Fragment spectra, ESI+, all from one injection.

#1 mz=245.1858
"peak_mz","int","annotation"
"41.0379","54","C3H5+"
"43.0541","12","C3H7+"
"44.0490","100","C2H6N+"
"56.0495","5","C3H6N+"
"57.0570","11",""
"58.0648","7","C3H8N+"
"69.0693","90","C5H9+"
"86.0965","96","C5H12N+"
Assignment: C12H25N2O3+; most likely C12H24N2O3 as [M+H]+. No structure assigned. Class: Carboxylic acids and derivatives. (p = 0.99). Observed at 138 s.

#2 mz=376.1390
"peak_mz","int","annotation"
"119.0497","9","C8H7O+"
"175.0378","7","C10H7O3+"
"225.0906","64","C15H13O2+"
"243.1009","9","C15H15O3+"
"251.1067","14","C17H15O2+"
"269.1175","34","C17H17O3+"
"279.1013","28","C18H15O3+ (loss of CH7NO4)"
"295.0966","52","C18H15O4+ (loss of CH7NO3)"
"297.1131","51","C18H17O4+ (loss of CH5NO3)"
"313.1060","19","C18H17O5+ (loss of CH5NO2)"
"323.0910","63","C19H15O5+ (loss of 2 H2O + NH3)"
"341.1028","18","C19H17O6+ (loss of H2O + NH3)"
"359.1117","100","C19H19O7+ (loss of NH3)"
"376.1379","30","C19H22NO7+ (precursor)"
Assignment: Ion formula C19H22NO7+; adduct and structure open. (p = 0.98). Observed at 143 s.

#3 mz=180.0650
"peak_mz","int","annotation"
"43.0177","8","C2H3O+"
"94.0652","100","C6H8N+ (loss of C3H2O3)"
"136.0756","28","C8H10NO+ (loss of CO2)"
"138.0543","10","C7H8NO2+ (loss of C2H2O)"
"162.0529","8",""
"180.0652","66","C9H10NO3+ (precursor)"
Assignment: [M+H]+, C9H9NO3, CC(=O)Nc1ccc(C(=O)O)cc1, 4-Acetamidobenzoic acid [level 2]. Class: Benzene and substituted derivatives. Observed at 145 s.

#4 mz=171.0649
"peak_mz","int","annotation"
"43.0181","32","C2H3O+"
"67.0177","9","C4H3O+"
"69.0339","10","C4H5O+"
"82.0412","34",""
"110.0366","90","C6H6O2+•"
"113.0234","7","C5H5O3+ (loss of C3H6O)"
"126.0312","26","C6H6O3+•"
"127.0389","14","C6H7O3+ (loss of C2H4O)"
"138.0310","58","C7H6O3+•"
"141.0186","9","C6H5O4+ (loss of C2H6)"
"144.0807","7",""
"155.0332","16","C7H7O4+ (loss of CH4)"
"156.0408","13","C7H8O4+•"
"171.0649","100","C8H11O4+ (precursor)"
Assignment: C8H11O4+; most likely C8H10O4 as [M+H]+. No structure assigned. (p = 0.99). Observed at 150 s.
Ranked candidates for C8H10O4 [M+H]+: 2,3-dimethoxy-6-methylpyran-4-one, COc1oc(C)cc(=O)c1OC (23%); 3,5-dimethoxy-2-methylpyran-4-one, COc1coc(C)c(OC)c1=O (12%); COc1c(C)oc(C)c(O)c1=O (in silico) (3%); not listed (62%)

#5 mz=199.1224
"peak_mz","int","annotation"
"51.0229","12","C4H3+"
"72.0813","5","C4H10N+"
"77.0388","100","C6H5+"
"79.0541","51","C6H7+"
"103.0544","33","C8H7+ (loss of C5H8N2)"
"105.0698","54","C8H9+ (loss of C5H6N2)"
Assignment: Ion formula C13H15N2+; adduct and structure open. (p = 0.99). Observed at 151 s.
Ranked candidates: 1-[(3-methylphenyl)methyl]pyridin-1-ium-2-amine, Cc1cccc(C[n+]2ccccc2N)c1 as [M]+ (29%); 1-[(2-methylphenyl)methyl]pyridin-4-imine, Cc1ccccc1Cn1ccc(=N)cc1 as [M+H]+ (8%); Cc1ccccc1C[n+]1ccccc1N as [M]+ (in silico) (5%); 1-[(3-methylphenyl)methyl]pyridin-4-imine, Cc1cccc(Cn2ccc(=N)cc2)c1 as [M]+ (4%); not listed (54%)

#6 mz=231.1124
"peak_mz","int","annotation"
"41.0379","3","C3H5+"
"55.0540","6","C4H7+"
"69.0690","6","C5H9+"
"72.0800","16","C4H10N+"
"83.0604","6","C4H7N2+"
"86.0963","20",""
"158.0954","5","C11H12N+ (loss of C2H3NO2)"
"199.0842","3",""
"201.0649","26","C11H9N2O2+ (loss of C2H6)"
"203.0810","7","C11H11N2O2+ (loss of C2H4)"
"215.0816","3","C12H11N2O2+ (loss of CH4)"
"216.0887","66","C12H12N2O2+•"
"231.1128","100","C13H15N2O2+ (precursor)"
Assignment: C13H15N2O2+; most likely C13H14N2O2 as [M+H]+. No structure assigned. (p = 0.91). Observed at 152 s.

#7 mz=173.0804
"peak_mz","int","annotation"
"41.0378","92","C3H5+"
"43.0178","100","C2H3O+"
"43.0540","19","C3H7+"
"45.0336","12","C2H5O+"
"53.0381","27","C4H5+"
"55.0534","20","C4H7+"
"65.0387","27","C5H5+"
"66.0457","5",""
"67.0538","81","C5H7+"
"71.0481","5","C4H7O+"
"77.0387","28","C6H5+ (loss of C2H8O4)"
"79.0540","68","C6H7+ (loss of C2H6O4)"
"81.0702","31","C6H9+ (loss of C2H4O4)"
"85.0642","57","C5H9O+ (loss of C3H4O3)"
Assignment: C8H13O4+; most likely C8H12O4 as [M+H]+. No structure assigned. (p = 0.99). Observed at 155 s.

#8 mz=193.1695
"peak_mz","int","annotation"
"41.0377","5","C3H5+"
"43.0541","76","C3H7+"
"71.0852","17","C5H11+"
"123.0919","100","C7H11N2+ (loss of C5H10)"
"193.1695","37","C12H21N2+ (precursor)"
Assignment: Ion formula C12H21N2+; adduct and structure open. (p = 0.99). Observed at 157 s.

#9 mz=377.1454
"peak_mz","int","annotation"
"41.0378","12","C3H5+"
"43.0178","26","C2H3O+"
"43.0543","10","C3H7+"
"45.0334","18","C2H5O+"
"53.0384","13","C4H5+"
"57.0327","28","C3H5O+"
"61.0282","20","C2H5O2+"
"69.0340","29","C4H5O+"
"70.0655","8",""
"99.0442","9","C5H7O2+"
"172.0863","100","C10H10N3+"
"198.0662","85","C11H8N3O+"
"200.0804","20",""
"243.0882","56","C12H11N4O2+"
Assignment: Riboflavin, C17H20N4O6, [M+H]+, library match (level 2). SMILES Cc1cc2nc3c(O)nc(=O)nc-3n(CC(O)C(O)C(O)CO)c2cc1C. Belongs to Organoheterocyclic compounds / Pteridines and derivatives. Observed at 159 s.

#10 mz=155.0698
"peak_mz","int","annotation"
"43.0180","55","C2H3O+"
"53.0380","17","C4H5+"
"55.0552","9",""
"67.0538","25","C5H7+ (loss of C3H4O3)"
"71.0500","9","C4H7O+ (loss of C4H4O2)"
"77.0381","18","C6H5+ (loss of C2H6O3)"
"79.0540","63","C6H7+ (loss of C2H4O3)"
"81.0332","9","C5H5O+ (loss of C3H6O2)"
"81.0699","100","C6H9+ (loss of C2H2O3)"
"85.0643","77","C5H9O+ (loss of C3H2O2)"
"91.0538","24","C7H7+ (loss of CH2O2 + H2O)"
"95.0488","21","C6H7O+ (loss of C2H4O2)"
"109.0650","72","C7H9O+ (loss of CH2O2)"
"113.0598","13","C6H9O2+ (loss of C2H2O)"
Assignment: Ion formula C8H11O3+; adduct and structure open. (p = 1.00). Observed at 159 s.

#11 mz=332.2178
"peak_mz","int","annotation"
"44.0490","14","C2H6N+"
"60.0440","35","C2H6NO+"
"86.0967","100","C5H12N+"
"128.1070","4","C7H14NO+"
Assignment: C15H30N3O5+; most likely C15H29N3O5 as [M+H]+. No structure assigned. Class: Carboxylic acids and derivatives. (p = 0.99). Observed at 165 s.
Ranked candidates for C15H29N3O5 [M+H]+: Ser-Leu-Leu, CC(C)CC(NC(=O)C(CC(C)C)NC(=O)C(N)CO)C(=O)O (7%); Ser-Leu-Ile, CCC(C)C(NC(=O)C(CC(C)C)NC(=O)C(N)CO)C(=O)O (6%); Ser-Ile-Leu, CCC(C)C(NC(=O)C(N)CO)C(=O)NC(CC(C)C)C(=O)O (5%); Ser-Ile-Ile, CCC(C)C(NC(=O)C(NC(=O)C(N)CO)C(C)CC)C(=O)O (4%); not listed (78%)

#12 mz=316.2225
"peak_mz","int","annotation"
"86.0968","26","C5H12N+"
"132.1021","11","C6H14NO2+"
"157.1334","77","C8H17N2O+"
"185.1286","100","C9H17N2O2+"
"203.1383","8","C9H19N2O3+"
"316.2214","7","C15H30N3O4+ (precursor)"
Assignment: C15H30N3O4+; most likely C15H29N3O4 as [M+H]+. No structure assigned. (p = 0.98). Observed at 167 s.
Ranked candidates for C15H29N3O4 [M+H]+: Leu-Ala-Leu, CC(C)CC(N)C(=O)NC(C)C(=O)NC(CC(C)C)C(=O)O (6%); Ala-Ile-Ile, CCC(C)C(NC(=O)C(NC(=O)C(C)N)C(C)CC)C(=O)O (3%); Ala-Leu-Ile, CCC(C)C(NC(=O)C(CC(C)C)NC(=O)C(C)N)C(=O)O (3%); not listed (88%)

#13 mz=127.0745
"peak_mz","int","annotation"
"43.0180","11","C2H3O+ (loss of C5H8O)"
"67.0536","7","C5H7+ (loss of C2H4O2)"
"79.0540","8","C6H7+ (loss of CH4O2)"
"81.0702","33","C6H9+ (loss of CH2O2)"
"85.0644","100","C5H9O+ (loss of C2H2O)"
"109.0647","16","C7H9O+ (loss of H2O)"
"127.0749","8","C7H11O2+ (precursor)"
Assignment: C7H11O2+; most likely C7H10O2 as [M+H]+. No structure assigned. (p = 0.95). Observed at 168 s.

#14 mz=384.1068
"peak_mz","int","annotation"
"110.0600","100","C6H8NO+"
"163.0753","20","C10H11O2+"
"173.0588","14","C11H9O2+"
"175.0743","13","C11H11O2+"
"191.0708","19","C11H11O3+"
"246.0754","38","C13H12NO4+"
"247.0838","21","C13H13NO4+•"
"282.1126","14","C17H16NO3+"
"300.1217","90","C17H18NO4+ (loss of C3O3)"
"310.1053","41",""
"312.1234","18","C18H18NO4+ (loss of C2O3)"
"328.1156","20",""
"338.0996","16",""
"356.1120","49","C19H18NO6+ (loss of CO)"
Assignment: Ion formula C20H18NO7+; adduct and structure open. (p = 0.96). Observed at 172 s.

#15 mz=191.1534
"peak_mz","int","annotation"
"67.0532","9","C5H7+"
"80.0496","10","C5H6N+"
"82.0646","9","C5H8N+"
"108.0677","10","C6H8N2+•"
"108.0810","15","C7H10N+ (loss of C5H9N)"
"109.0757","35","C6H9N2+ (loss of C6H10)"
"121.0765","21","C7H9N2+ (loss of C5H10)"
"135.0933","8",""
"137.1064","9","C8H13N2+ (loss of C4H6)"
"149.1070","100","C9H13N2+ (loss of C3H6)"
"150.1149","20","C9H14N2+•"
"161.1082","9",""
"176.1315","6",""
"191.1539","54","C12H19N2+ (precursor)"
Assignment: Ion formula C12H19N2+; adduct and structure open. (p = 0.99). Observed at 172 s.

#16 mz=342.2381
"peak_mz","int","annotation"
"70.0650","8","C4H8N+"
"132.1046","3",""
"183.1496","15","C10H19N2O+"
"211.1439","23","C11H19N2O2+"
"229.1550","60","C11H21N2O3+"
"342.2382","100","C17H32N3O4+ (precursor)"
Assignment: [M+H]+, C17H31N3O4, C1(C(=O)NC(C(=O)O)C(C)CC)CCCN1C(=O)C(N)C(C)CC, diprotin A [level 2] Regioisomers cannot be ruled out by MS2. Class: Carboxylic acids and derivatives. Observed at 175 s.

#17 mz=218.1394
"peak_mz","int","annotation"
"41.0380","100","C3H5+"
"42.0333","22","C2H4N+"
"55.0291","14","C2H3N2+"
"69.0442","10","C3H5N2+"
"69.0693","26","C5H9+"
"82.0403","25","C3H4N3+"
"96.0553","18","C4H6N3+"
"106.0395","11","C5H4N3+"
"108.0428","27","C4H4N4+•"
"109.0508","28","C4H5N4+"
"123.0662","55","C5H7N4+ (loss of C6H9N)"
"133.0506","35","C6H5N4+ (loss of C5H11N)"
"135.0539","8",""
"150.0777","70","C6H8N5+ (loss of C5H8)"
Assignment: C11H16N5+; most likely C11H15N5 as [M+H]+. No structure assigned. Class: Imidazopyrimidines. (p = 0.98). Observed at 176 s.

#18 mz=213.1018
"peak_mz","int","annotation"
"167.0593","11","C11H7N2+ (loss of C2H6O)"
"195.0550","7",""
"195.0916","100","C13H11N2+ (loss of H2O)"
"213.1024","92","C13H13N2O+ (precursor)"
Assignment: C13H13N2O+; most likely C13H12N2O as [M+H]+. No structure assigned. (p = 0.91). Observed at 179 s.
Ranked candidates for C13H12N2O [M+H]+: Cordysinin C, CC(O)c1nccc2c1[nH]c1ccccc12 (12%); 2-(9H-beta-Carbolin-1-yl)ethanol, OCCc1nccc2c1[nH]c1ccccc12 (5%); not listed (83%)

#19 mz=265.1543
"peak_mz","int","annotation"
"55.0538","74","C4H7+"
"57.0571","8",""
"72.0803","100","C4H10N+ valine immonium"
"77.0389","5",""
"120.0801","21","C8H10N+ phenylalanine immonium"
Assignment: Neutral formula C14H20N2O3 ([M+H]+); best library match Valylphenylalanine, SMILES CC(C)C(N)C(=O)NC(Cc1ccccc1)C(=O)O. Compound class: Carboxylic acids and derivatives. Observed at 180 s.

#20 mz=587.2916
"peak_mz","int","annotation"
"114.0546","4","C5H8NO2+"
"131.0812","23","C5H11N2O2+"
"173.0918","81","C7H13N2O3+"
"191.1028","42","C7H15N2O4+"
"285.1441","100","C13H21N2O5+"
"286.1485","5",""
"303.1546","62","C13H23N2O6+"
"397.1955","5","C19H29N2O7+"
"475.2379","19","C20H35N4O9+"
"569.2783","9",""
"587.2883","8","C26H43N4O11+ (precursor)"
Assignment: C26H43N4O11+; most likely C26H42N4O11 as [M+H]+. No structure assigned. (p = 0.96). Observed at 181 s.
Ranked candidates for C26H42N4O11 [M+H]+: CC(=O)NC(CCCN(O)C(=O)C=C(C)CCOC(=O)C(CCCN(O)C(=O)C=C(C)CCO)NC(C)=O)C(=O)O (in silico) (22%); not listed (78%)

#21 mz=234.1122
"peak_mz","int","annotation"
"107.0489","25","C7H7O+"
"128.0700","32","C6H10NO2+"
"234.1125","100","C13H16NO3+ (precursor)"
Assignment: Ion formula C13H16NO3+; adduct and structure open. (p = 0.99). Observed at 182 s.

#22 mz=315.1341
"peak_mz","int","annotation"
"167.0600","100","C11H7N2+"
"168.0685","4",""
"169.0752","12","C11H9N2+"
"193.0760","10","C13H9N2+"
"206.0838","8",""
"207.0918","12","C14H11N2+"
"211.0861","33","C13H11N2O+"
"219.0912","12","C15H11N2+ (loss of C2H8O4)"
"222.0786","7",""
"235.0863","10","C15H11N2O+ (loss of C2H8O3)"
"247.0859","5","C16H11N2O+ (loss of CH8O3)"
Assignment: C17H19N2O4+; most likely C17H18N2O4 as [M+H]+. No structure assigned. Class: Harmala alkaloids. (p = 1.00). Observed at 186 s.
Ranked candidates for C17H18N2O4 [M+H]+: COC(CC(=O)c1nccc2c1[nH]c1ccccc12)C(O)CO (in silico) (12%); COC(CO)C(O)CC(=O)c1nccc2c1[nH]c1ccccc12 (in silico) (4%); not listed (84%)

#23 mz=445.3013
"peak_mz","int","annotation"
"72.0803","100","C4H10N+"
"86.0967","21","C5H12N+"
"142.1220","8","C8H16NO+"
"173.1268","7",""
"187.1438","16","C9H19N2O2+"
"197.1283","37","C10H17N2O2+"
"201.1219","12",""
"215.1385","16","C10H19N2O3+"
"231.1701","56","C11H23N2O3+"
"296.1965","24","C15H26N3O3+"
Assignment: C21H41N4O6+; most likely C21H40N4O6 as [M+H]+. No structure assigned. (p = 0.99). Observed at 186 s.
Ranked candidates for C21H40N4O6 [M+H]+: CC(C)CC(N)C(=O)NC(C(=O)NC(C(=O)NC(CC(C)C)C(=O)O)C(C)C)C(C)O (in silico) (4%); CCC(C)C(N)C(=O)NC(C(=O)NC(C(=O)NC(CC(C)C)C(=O)O)C(C)C)C(C)O (in silico) (3%); CCC(C)C(NC(=O)C(NC(=O)C(NC(=O)C(N)CC(C)C)C(C)O)C(C)C)C(=O)O (in silico) (3%); not listed (90%)

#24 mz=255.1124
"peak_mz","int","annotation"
"115.0535","11","C9H7+"
"142.0641","7","C10H8N+"
"154.0639","26",""
"167.0608","5","C11H7N2+ (loss of C4H8O2)"
"168.0683","15","C11H8N2+•"
"169.0742","4",""
"181.0771","46",""
"182.0840","54","C12H10N2+•"
"207.0902","7",""
"209.1071","100","C14H13N2+ (loss of CH2O2)"
Assignment: C15H15N2O2+; most likely C15H14N2O2 as [M+H]+. No structure assigned. (p = 0.98). Observed at 191 s.
Ranked candidates for C15H14N2O2 [M+H]+: O=C(O)CCCc1nccc2c1[nH]c1ccccc12 (in silico) (14%); CC(Cc1nccc2c1[nH]c1ccccc12)C(=O)O (in silico) (4%); not listed (82%)

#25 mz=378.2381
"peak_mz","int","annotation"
"72.0803","26","C4H10N+"
"86.0966","100","C5H12N+"
"120.0804","6","C8H10N+"
"166.0863","11","C9H12NO2+"
"185.1649","69","C10H21N2O+"
"265.1540","6","C14H21N2O3+"
Assignment: C20H32N3O4+; most likely C20H31N3O4 as [M+H]+. No structure assigned. Class: Polypeptides. (p = 0.99). Observed at 196 s.
Ranked candidates for C20H31N3O4 [M+H]+: Ile-Val-Phe, CCC(C)C(N)C(=O)NC(C(=O)NC(Cc1ccccc1)C(=O)O)C(C)C (44%); Leu-Val-Phe, CC(C)CC(N)C(=O)NC(C(=O)NC(Cc1ccccc1)C(=O)O)C(C)C (4%); Val-Ile-Phe, CCC(C)C(NC(=O)C(N)C(C)C)C(=O)NC(Cc1ccccc1)C(=O)O (3%); not listed (49%)

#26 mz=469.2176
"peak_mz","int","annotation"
"84.0442","65","C4H6NO+"
"101.0704","9","C4H9N2O+"
"130.0493","100","C5H8NO3+"
"147.0757","19","C5H11N2O3+"
"175.0387","7","C10H7O3+"
"189.0533","6",""
"231.0615","4","C8H11N2O6+"
"269.1175","7",""
"287.1264","21","C17H19O4+"
Assignment: C22H33N2O9+; most likely C22H32N2O9 as [M+H]+. No structure assigned. Class: Carboxylic acids and derivatives. (p = 0.71). Observed at 202 s.

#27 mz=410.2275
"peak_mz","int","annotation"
"60.0438","28","C2H6NO+"
"72.0805","100","C4H10N+"
"86.0964","8","C5H12N+"
"87.0551","9","C3H7N2O+"
"91.0542","11","C7H7+"
"114.0916","21","C6H12NO+"
"119.0484","14","C8H7O+"
"123.0440","30","C7H7O2+"
"136.0759","83","C8H10NO+"
"147.0448","19","C9H7O2+"
"159.1138","25",""
"165.0544","38","C9H9O3+"
"182.0804","7","C9H12NO3+"
"186.2217","12","C12H28N+"
Assignment: C20H32N3O6+; most likely C20H31N3O6 as [M+H]+. No structure assigned. (p = 0.97). Observed at 202 s.

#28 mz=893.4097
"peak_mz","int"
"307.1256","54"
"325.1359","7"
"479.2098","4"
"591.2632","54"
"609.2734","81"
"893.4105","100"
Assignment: C39H62N6NaO16+; most likely C39H62N6O16 as [M+Na]+. No structure assigned. (p = 0.93). Observed at 209 s.
Ranked candidates for C39H62N6O16 [M+Na]+: CC(=O)NC(CCCN(O)C(=O)C=C(C)CCOC(=O)C(CCCN(O)C(=O)C=C(C)CCOC(=O)C(CCCN(O)C(=O)C=C(C)CCO)NC(C)=O)NC(C)=O)C(=O)O (in silico) (22%); not listed (78%)

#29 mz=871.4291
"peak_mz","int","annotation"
"173.0919","9","C7H13N2O3+"
"285.1443","39",""
"303.1549","10",""
"457.2289","10",""
"475.2408","9",""
"569.2821","40",""
"587.2913","36",""
"759.3769","100",""
"760.3781","4",""
"853.4175","33","C39H61N6O15+ (loss of H2O)"
"871.4295","85","C39H63N6O16+ (precursor)"
Assignment: C39H63N6O16+; most likely C39H62N6O16 as [M+H]+. No structure assigned. (p = 0.92). Observed at 210 s.
Ranked candidates for C39H62N6O16 [M+H]+: CC(=O)NC(CCCN(O)C(=O)C=C(C)CCOC(=O)C(CCCN(O)C(=O)C=C(C)CCOC(=O)C(CCCN(O)C(=O)C=C(C)CCO)NC(C)=O)NC(C)=O)C(=O)O (in silico) (22%); not listed (78%)

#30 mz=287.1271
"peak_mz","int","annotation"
"55.0549","38","C4H7+"
"67.0533","25","C5H7+"
"81.0700","33","C6H9+"
"95.0849","43","C7H11+"
"173.0245","29",""
"175.0392","100","C10H7O3+"
"187.0370","23",""
"189.0553","48","C11H9O3+ (loss of C6H10O)"
"191.0338","21","C10H7O4+ (loss of C7H12)"
"203.0333","51","C11H7O4+ (loss of C6H12)"
"205.0487","21","C11H9O4+ (loss of C6H10)"
"217.0935","20",""
"269.1150","33",""
"287.1269","45","C17H19O4+ (precursor)"
Assignment: Ion formula C17H19O4+; adduct and structure open. (p = 0.99). Observed at 229 s.

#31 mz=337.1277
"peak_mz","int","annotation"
"55.0541","31","C4H7+"
"67.0539","39","C5H7+"
"69.0689","22","C5H9+"
"79.0541","28","C6H7+"
"81.0700","54","C6H9+"
"107.0490","29","C7H7O+"
"173.0222","40",""
"174.0311","23","C10H6O3+•"
"175.0390","100","C10H7O3+"
"187.0384","52","C11H7O3+"
"189.0180","84",""
"189.0545","30","C11H9O3+"
"199.0392","38",""
"203.0338","25","C11H7O4+"
Assignment: C17H21O7+; most likely C17H20O7 as [M+H]+. No structure assigned. (p = 0.95). Observed at 232 s.

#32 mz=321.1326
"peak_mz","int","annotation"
"175.0379","7","C10H7O3+"
"189.0562","4",""
"227.0695","6",""
"243.1002","7",""
"257.1183","4",""
"267.1018","4",""
"275.1281","11","C16H19O4+ (loss of CH2O2)"
"285.1114","20","C17H17O4+ (loss of 2 H2O)"
"303.1232","100","C17H19O5+ (loss of H2O)"
Assignment: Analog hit: Citrinin | CC1=c2c(C)c(O)c(C(=O)O)c(O)c2=COC1C | [M+H]+ | delta +70.0419 | +C4H6O. Formula C17H20O6, [M+H]+. Treat the relationship as a lead only. Observed at 240 s.

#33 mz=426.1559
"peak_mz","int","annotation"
"171.0912","26","C11H11N2+"
"199.0865","100","C12H11N2O+"
"228.0761","27","C12H10N3O2+"
Assignment: Ion formula C24H20N5O3+; adduct and structure open. Class: Diazanaphthalenes. (p = 1.00). Observed at 247 s.

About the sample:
Species: Penicillium atrosanguineum
Acquired on: 6545 Q-TOF LC/MS
Preparation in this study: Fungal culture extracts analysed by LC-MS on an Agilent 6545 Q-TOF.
Study: Phoenicin switch: Penicillium atrosanguineum on various growth media
Accession: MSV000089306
